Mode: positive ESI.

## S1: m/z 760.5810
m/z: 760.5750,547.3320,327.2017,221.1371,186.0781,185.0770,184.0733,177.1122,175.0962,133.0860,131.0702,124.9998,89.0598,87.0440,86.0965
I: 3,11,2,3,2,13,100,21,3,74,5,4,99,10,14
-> Fragments are those of a phosphatidylcholine. Mass fits PC 34:1, C42H82NO8P, as [M+H]+. Only the total of carbons and double bonds is known. tR 383 s.
Peaks: 86.0965 C5H12N+; 87.0440 C4H7O2+; 124.9998 C2H6O4P+; 131.0702 C6H11O3+

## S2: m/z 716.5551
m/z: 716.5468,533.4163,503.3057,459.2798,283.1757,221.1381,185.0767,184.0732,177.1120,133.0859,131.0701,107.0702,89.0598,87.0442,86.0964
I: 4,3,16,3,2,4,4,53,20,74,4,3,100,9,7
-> ether phosphatidylcholine; PC O-32:2; C40H78NO7P; [M+H]+. tR 390 s.
Peaks: 86.0964 C5H12N+; 87.0442 C4H7O2+; 131.0701 C6H11O3+

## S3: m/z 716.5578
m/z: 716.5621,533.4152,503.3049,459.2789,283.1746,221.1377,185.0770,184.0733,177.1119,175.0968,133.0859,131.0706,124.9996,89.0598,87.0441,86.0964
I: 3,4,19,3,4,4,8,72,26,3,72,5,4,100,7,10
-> ether phosphatidylcholine; PC O-32:2; C40H78NO7P; [M+H]+. Only the total of carbons and double bonds is known. tR 390 s.
Peaks: 86.0964 C5H12N+; 87.0441 C4H7O2+; 131.0706 C6H11O3+; 716.5621 C40H79NO7P+ precursor

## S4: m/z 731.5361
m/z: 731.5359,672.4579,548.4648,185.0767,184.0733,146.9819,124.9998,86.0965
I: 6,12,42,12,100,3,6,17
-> Unknown. tR 411 s.

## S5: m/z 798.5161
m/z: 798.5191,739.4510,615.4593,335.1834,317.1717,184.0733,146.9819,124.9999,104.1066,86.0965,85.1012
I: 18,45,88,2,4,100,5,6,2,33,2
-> Unknown. tR 420 s.

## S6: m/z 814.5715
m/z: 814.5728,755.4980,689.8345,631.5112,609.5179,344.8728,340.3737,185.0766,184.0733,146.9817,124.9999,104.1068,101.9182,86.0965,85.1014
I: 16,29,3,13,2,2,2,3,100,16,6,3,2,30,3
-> Composition C46H82NNaO7P+; not identified further. tR 421 s.
Peaks: 86.0965 C5H12N+; 146.9817 C2H5NaO4P+; 755.4980 C43H73NaO7P+; 814.5728 C46H82NNaO7P+ precursor

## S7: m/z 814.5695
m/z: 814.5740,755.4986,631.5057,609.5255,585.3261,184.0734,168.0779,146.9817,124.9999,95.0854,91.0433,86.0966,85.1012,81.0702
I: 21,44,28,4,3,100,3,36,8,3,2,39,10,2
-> Composition C46H82NNaO7P+; not identified further. tR 425 s.
Peaks: 85.1012 C6H13+; 86.0966 C5H12N+; 146.9817 C2H5NaO4P+; 755.4986 C43H73NaO7P+; 814.5740 C46H82NNaO7P+ precursor

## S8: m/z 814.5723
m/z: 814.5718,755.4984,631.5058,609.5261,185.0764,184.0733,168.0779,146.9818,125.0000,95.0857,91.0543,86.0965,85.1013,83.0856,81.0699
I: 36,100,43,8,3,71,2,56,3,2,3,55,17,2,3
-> [M+Na]+ of PC O-38:6, C46H82NO7P. tR 435 s.
Peaks: 85.1013 C6H13+; 86.0965 C5H12N+; 146.9818 C2H5NaO4P+; 755.4984 C43H73NaO7P+; 814.5718 C46H82NNaO7P+ precursor

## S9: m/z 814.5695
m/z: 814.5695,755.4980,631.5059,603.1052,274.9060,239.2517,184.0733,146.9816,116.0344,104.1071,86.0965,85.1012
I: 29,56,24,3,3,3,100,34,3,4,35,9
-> Composition C46H82NNaO7P+; not identified further. tR 439 s.
Peaks: 85.1012 C6H13+; 86.0965 C5H12N+; 104.1071 C5H14NO+; 146.9816 C2H5NaO4P+; 755.4980 C43H73NaO7P+; 814.5695 C46H82NNaO7P+ precursor

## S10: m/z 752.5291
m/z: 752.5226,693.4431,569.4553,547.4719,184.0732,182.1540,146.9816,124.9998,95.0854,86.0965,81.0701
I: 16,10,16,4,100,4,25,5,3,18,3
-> [M+H]+ of PC 34:5, C42H74NO8P. tR 444 s.
Peaks: 86.0965 C5H12N+; 124.9998 C2H6O4P+; 182.1540 C11H20NO+; 752.5226 C42H75NO8P+ precursor

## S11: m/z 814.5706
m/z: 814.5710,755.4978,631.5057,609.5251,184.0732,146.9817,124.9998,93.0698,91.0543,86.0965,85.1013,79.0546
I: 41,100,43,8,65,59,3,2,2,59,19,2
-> [M+Na]+ of PC O-38:6, C46H82NO7P. tR 444 s.
Peaks: 85.1013 C6H13+; 86.0965 C5H12N+; 146.9817 C2H5NaO4P+; 755.4978 C43H73NaO7P+; 814.5710 C46H82NNaO7P+ precursor

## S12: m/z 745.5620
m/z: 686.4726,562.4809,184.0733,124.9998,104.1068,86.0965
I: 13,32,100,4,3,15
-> No confident match or formula. tR 446 s.

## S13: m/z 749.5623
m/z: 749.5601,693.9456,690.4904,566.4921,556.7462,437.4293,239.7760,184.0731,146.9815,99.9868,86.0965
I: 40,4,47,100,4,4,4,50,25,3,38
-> Likely formula C41H79N2O6P ([M+Na]+, ion C41H79N2NaO6P+). tR 448 s.
Peaks: 86.0965 C5H12N+; 146.9815 C2H5NaO4P+; 749.5601 C41H79N2NaO6P+ precursor

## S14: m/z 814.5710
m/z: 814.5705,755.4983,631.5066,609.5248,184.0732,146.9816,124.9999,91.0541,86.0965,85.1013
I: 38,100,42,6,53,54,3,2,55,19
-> [M+Na]+ of PC O-38:6, C46H82NO7P. tR 449 s.
Peaks: 85.1013 C6H13+; 86.0965 C5H12N+; 146.9816 C2H5NaO4P+; 755.4983 C43H73NaO7P+; 814.5705 C46H82NNaO7P+ precursor

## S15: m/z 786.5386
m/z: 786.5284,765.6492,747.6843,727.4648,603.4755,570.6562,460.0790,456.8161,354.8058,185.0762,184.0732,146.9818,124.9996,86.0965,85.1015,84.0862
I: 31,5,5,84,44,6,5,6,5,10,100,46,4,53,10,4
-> Composition C44H78NNaO7P+; not identified further. tR 453 s.
Peaks: 85.1015 C6H13+; 86.0965 C5H12N+; 146.9818 C2H5NaO4P+; 727.4648 C41H69NaO7P+

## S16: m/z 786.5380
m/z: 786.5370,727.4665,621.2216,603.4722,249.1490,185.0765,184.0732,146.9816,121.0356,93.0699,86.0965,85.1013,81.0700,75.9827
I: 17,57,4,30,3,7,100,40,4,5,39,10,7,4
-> Composition C44H78NNaO7P+; not identified further. tR 459 s.
Peaks: 81.0700 C6H9+; 85.1013 C6H13+; 86.0965 C5H12N+; 93.0699 C7H9+; 146.9816 C2H5NaO4P+; 727.4665 C41H69NaO7P+; 786.5370 C44H78NNaO7P+ precursor

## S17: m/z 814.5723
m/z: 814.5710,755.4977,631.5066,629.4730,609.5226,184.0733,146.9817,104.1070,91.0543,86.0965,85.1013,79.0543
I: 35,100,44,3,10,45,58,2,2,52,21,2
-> [M+Na]+ of PC O-38:6, C46H82NO7P. tR 461 s.
Peaks: 85.1013 C6H13+; 86.0965 C5H12N+; 146.9817 C2H5NaO4P+; 755.4977 C43H73NaO7P+; 814.5710 C46H82NNaO7P+ precursor

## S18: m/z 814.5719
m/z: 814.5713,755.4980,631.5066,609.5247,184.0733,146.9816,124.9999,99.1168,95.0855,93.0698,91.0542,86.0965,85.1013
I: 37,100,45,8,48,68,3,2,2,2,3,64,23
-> [M+Na]+ of PC O-38:6, C46H82NO7P. tR 466 s.
Peaks: 85.1013 C6H13+; 86.0965 C5H12N+; 146.9816 C2H5NaO4P+; 755.4980 C43H73NaO7P+; 814.5713 C46H82NNaO7P+ precursor

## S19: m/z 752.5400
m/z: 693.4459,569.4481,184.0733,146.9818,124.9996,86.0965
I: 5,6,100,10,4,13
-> No annotation. tR 475 s.

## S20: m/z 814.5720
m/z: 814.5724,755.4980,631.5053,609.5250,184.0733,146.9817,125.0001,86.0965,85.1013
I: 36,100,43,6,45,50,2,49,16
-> [M+Na]+ of PC O-38:6, C46H82NO7P. tR 478 s.
Peaks: 85.1013 C6H13+; 86.0965 C5H12N+; 146.9817 C2H5NaO4P+; 755.4980 C43H73NaO7P+; 814.5724 C46H82NNaO7P+ precursor

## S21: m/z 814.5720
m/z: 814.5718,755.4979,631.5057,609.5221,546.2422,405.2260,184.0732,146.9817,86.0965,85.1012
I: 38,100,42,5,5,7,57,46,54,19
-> [M+Na]+ of PC O-38:6, C46H82NO7P. tR 496 s.
Peaks: 85.1012 C6H13+; 86.0965 C5H12N+; 146.9817 C2H5NaO4P+; 755.4979 C43H73NaO7P+; 814.5718 C46H82NNaO7P+ precursor

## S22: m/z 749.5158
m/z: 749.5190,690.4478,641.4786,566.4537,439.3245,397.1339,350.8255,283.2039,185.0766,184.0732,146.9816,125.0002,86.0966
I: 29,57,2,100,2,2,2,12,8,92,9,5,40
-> Composition C40H75N2NaO7P+; not identified further. tR 501 s.
Peaks: 86.0966 C5H12N+; 146.9816 C2H5NaO4P+; 690.4478 C37H66NNaO7P+; 749.5190 C40H75N2NaO7P+ precursor

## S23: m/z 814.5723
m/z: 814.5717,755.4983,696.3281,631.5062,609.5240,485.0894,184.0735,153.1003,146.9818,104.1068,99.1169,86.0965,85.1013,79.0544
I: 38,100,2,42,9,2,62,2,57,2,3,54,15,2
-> [M+Na]+ of PC O-38:6, C46H82NO7P. tR 501 s.
Peaks: 85.1013 C6H13+; 86.0965 C5H12N+; 146.9818 C2H5NaO4P+; 755.4983 C43H73NaO7P+; 814.5717 C46H82NNaO7P+ precursor

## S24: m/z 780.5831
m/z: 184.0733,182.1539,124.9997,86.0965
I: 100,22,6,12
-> Likely formula C45H82NO7P ([M+H]+, ion C45H83NO7P+). tR 506 s.
Peaks: 86.0965 C5H12N+; 124.9997 C2H6O4P+; 182.1539 C11H20NO+

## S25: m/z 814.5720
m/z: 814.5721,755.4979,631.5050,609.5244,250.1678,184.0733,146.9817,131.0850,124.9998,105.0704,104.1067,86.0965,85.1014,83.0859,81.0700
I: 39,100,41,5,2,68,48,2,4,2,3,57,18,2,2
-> [M+Na]+ of PC O-38:6, C46H82NO7P. tR 507 s.
Peaks: 85.1014 C6H13+; 86.0965 C5H12N+; 146.9817 C2H5NaO4P+; 755.4979 C43H73NaO7P+; 814.5721 C46H82NNaO7P+ precursor

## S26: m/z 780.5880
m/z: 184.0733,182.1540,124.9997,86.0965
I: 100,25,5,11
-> Composition C45H83NO7P+; not identified further. Class: Glycerophospholipids. tR 508 s.
Peaks: 86.0965 C5H12N+; 124.9997 C2H6O4P+; 182.1540 C11H20NO+

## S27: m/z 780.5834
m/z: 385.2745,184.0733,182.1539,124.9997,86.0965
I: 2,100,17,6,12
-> Likely formula C45H82NO7P ([M+H]+, ion C45H83NO7P+). tR 510 s.
Peaks: 86.0965 C5H12N+; 124.9997 C2H6O4P+; 182.1539 C11H20NO+

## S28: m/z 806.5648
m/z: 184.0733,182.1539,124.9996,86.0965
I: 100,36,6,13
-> [M+H]+ of PC 38:6, C46H80NO8P. tR 512 s.
Peaks: 86.0965 C5H12N+; 124.9996 C2H6O4P+; 182.1539 C11H20NO+

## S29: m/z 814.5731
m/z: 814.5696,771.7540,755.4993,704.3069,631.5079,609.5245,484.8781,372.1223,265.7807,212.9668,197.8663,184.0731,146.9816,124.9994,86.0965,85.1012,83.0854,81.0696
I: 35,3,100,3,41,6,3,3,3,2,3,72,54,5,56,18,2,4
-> [M+Na]+ of PC O-38:6, C46H82NO7P. tR 513 s.
Peaks: 85.1012 C6H13+; 86.0965 C5H12N+; 146.9816 C2H5NaO4P+; 755.4993 C43H73NaO7P+; 814.5696 C46H82NNaO7P+ precursor

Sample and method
Organism: Tunicata
MS platform: 6545 Q-TOF LC/MS
Preparation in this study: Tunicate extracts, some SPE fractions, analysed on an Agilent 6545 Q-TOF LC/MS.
Method: Agilent 6545 Q-TOF LC/MS
Material: tunicate
Study: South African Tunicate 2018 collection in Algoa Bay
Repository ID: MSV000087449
